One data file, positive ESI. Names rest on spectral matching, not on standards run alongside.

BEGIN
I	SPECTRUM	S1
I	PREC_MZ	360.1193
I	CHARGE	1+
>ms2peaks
mz 69.0701 intens 11 (C5H9+), mz 70.0651 intens 9 (C4H8N+), mz 74.0599 intens 22 (C3H8NO+)
mz 82.0558 intens 4, mz 86.0963 intens 100 (C5H12N+), mz 87.0997 intens 7
mz 102.0549 intens 11 (C4H8NO2+), mz 120.0811 intens 5 (C8H10N+), mz 156.0809 intens 23 (C11H10N+)
mz 157.1336 intens 12, mz 158.1177 intens 19, mz 169.0608 intens 8 (C7H9N2O3+)
mz 174.0913 intens 6 (C11H12NO+), mz 176.1286 intens 51, mz 185.1298 intens 6
mz 186.1128 intens 25, mz 229.0976 intens 7 (C13H13N2O2+), mz 229.1556 intens 36
mz 230.0786 intens 13 (C10H14O6+•), mz 244.0934 intens 7 (C9H14N3O5+), mz 262.1033 intens 9
END
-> The ion is C17H18N3O6+. This ion alone may not settle the call. Confidence 0.95. Elutes at 4.7 min.

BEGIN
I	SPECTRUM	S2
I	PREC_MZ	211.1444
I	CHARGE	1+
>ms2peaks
mz 55.0178 intens 3, mz 55.0542 intens 5, mz 67.0541 intens 15
mz 69.0697 intens 5, mz 70.0650 intens 100 (C4H8N+), mz 71.0491 intens 2
mz 72.0441 intens 4 (C3H6NO+), mz 79.0541 intens 6, mz 81.0697 intens 14
mz 86.0963 intens 42 (C5H12N+), mz 91.0540 intens 5, mz 93.0698 intens 5
mz 95.0490 intens 11, mz 95.0854 intens 4, mz 98.0599 intens 21 (C5H8NO+)
mz 99.0553 intens 4, mz 105.0699 intens 3, mz 107.0855 intens 3
mz 109.0648 intens 3, mz 113.0594 intens 4, mz 114.0912 intens 6 (C6H12NO+ (C5H7NO lost))
mz 138.1279 intens 7 (C9H16N+ (C2H3NO2 lost)), mz 153.0547 intens 5, mz 154.0739 intens 2
mz 182.0841 intens 18, mz 183.1497 intens 5 (C10H19N2O+ (CO lost)), mz 211.1449 intens 13 (C11H19N2O2+ (precursor))
END
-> C11H18N2O2, [M+H]+: Cyclo(proline-leucine) or an isomer (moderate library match). CC(C)CC1NC(=O)C2CCCN2C1=O. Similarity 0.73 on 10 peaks. Elutes at 4.7 min.

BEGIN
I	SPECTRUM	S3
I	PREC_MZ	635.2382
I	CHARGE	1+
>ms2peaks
mz 84.8922 intens 3, mz 116.0709 intens 5 (C5H10NO2+), mz 138.0749 intens 3
mz 152.8707 intens 3, mz 166.0503 intens 10 (C8H8NO3+), mz 169.0968 intens 4
mz 184.0606 intens 21 (C8H10NO4+), mz 194.0446 intens 8 (C9H8NO4+), mz 212.0560 intens 84 (C9H10NO5+)
mz 217.1341 intens 34 (C13H17N2O+), mz 245.1279 intens 4 (C14H17N2O2+), mz 258.9908 intens 3
mz 276.0547 intens 36, mz 327.0551 intens 6, mz 329.0716 intens 27
mz 332.8410 intens 3, mz 345.1128 intens 100, mz 347.0824 intens 7
mz 360.1946 intens 4, mz 373.1087 intens 37, mz 394.9033 intens 3
mz 418.6671 intens 3, mz 428.1827 intens 24, mz 492.1818 intens 34
mz 520.1750 intens 15 (C24H30N3O8S+)
END
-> Likely formula C29H38N4O10S ([M+H]+, ion C29H39N4O10S+). Confidence 0.94. Elutes at 4.7 min.

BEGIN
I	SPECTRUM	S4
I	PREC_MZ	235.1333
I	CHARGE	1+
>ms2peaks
mz 55.0545 intens 43 (C4H7+), mz 67.0545 intens 26 (C5H7+), mz 79.0548 intens 17 (C6H7+)
mz 81.0703 intens 64 (C6H9+), mz 83.0495 intens 100 (C5H7O+), mz 91.0547 intens 30 (C7H7+)
mz 93.0703 intens 32 (C7H9+), mz 95.0860 intens 69 (C7H11+), mz 99.0445 intens 26 (C5H7O2+)
mz 105.0705 intens 48 (C8H9+), mz 107.0861 intens 33 (C8H11+), mz 109.1019 intens 21 (C8H13+)
mz 110.0719 intens 27, mz 117.0705 intens 16 (C9H9+), mz 119.0863 intens 50 (C9H11+)
mz 121.1020 intens 29 (C9H13+), mz 127.0399 intens 27 (C6H7O3+), mz 131.0865 intens 18
mz 133.1022 intens 20, mz 137.0971 intens 40, mz 143.0864 intens 21 (C11H11+ (C3H8O3 lost))
mz 145.1022 intens 67, mz 147.0813 intens 21 (C10H11O+ (C4H8O2 lost)), mz 147.1179 intens 21
mz 153.0556 intens 22, mz 161.0972 intens 31, mz 171.1184 intens 17
mz 235.1350 intens 31 (C14H19O3+ (precursor))
END
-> The ion is C14H19O3+. Confidence 1.00. Elutes at 4.7 min.

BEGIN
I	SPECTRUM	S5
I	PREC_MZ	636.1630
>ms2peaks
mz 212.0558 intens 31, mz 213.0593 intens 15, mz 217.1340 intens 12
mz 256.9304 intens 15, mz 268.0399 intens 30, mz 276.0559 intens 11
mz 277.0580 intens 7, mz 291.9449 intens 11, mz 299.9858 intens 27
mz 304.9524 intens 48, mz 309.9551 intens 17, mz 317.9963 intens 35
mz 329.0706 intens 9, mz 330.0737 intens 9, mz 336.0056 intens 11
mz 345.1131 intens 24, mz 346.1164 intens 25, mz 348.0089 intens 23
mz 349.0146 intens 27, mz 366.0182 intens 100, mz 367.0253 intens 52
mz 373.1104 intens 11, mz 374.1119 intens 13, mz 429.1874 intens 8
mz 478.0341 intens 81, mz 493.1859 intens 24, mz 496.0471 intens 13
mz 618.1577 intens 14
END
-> Not annotated. Elutes at 4.7 min.

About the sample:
Organism: Streptomyces coelicolor
Mass spectrometer: Orbitrap ID-X
This injection: extract: butanol; method: Orbitrap ID-X LC-MS/MS
Project: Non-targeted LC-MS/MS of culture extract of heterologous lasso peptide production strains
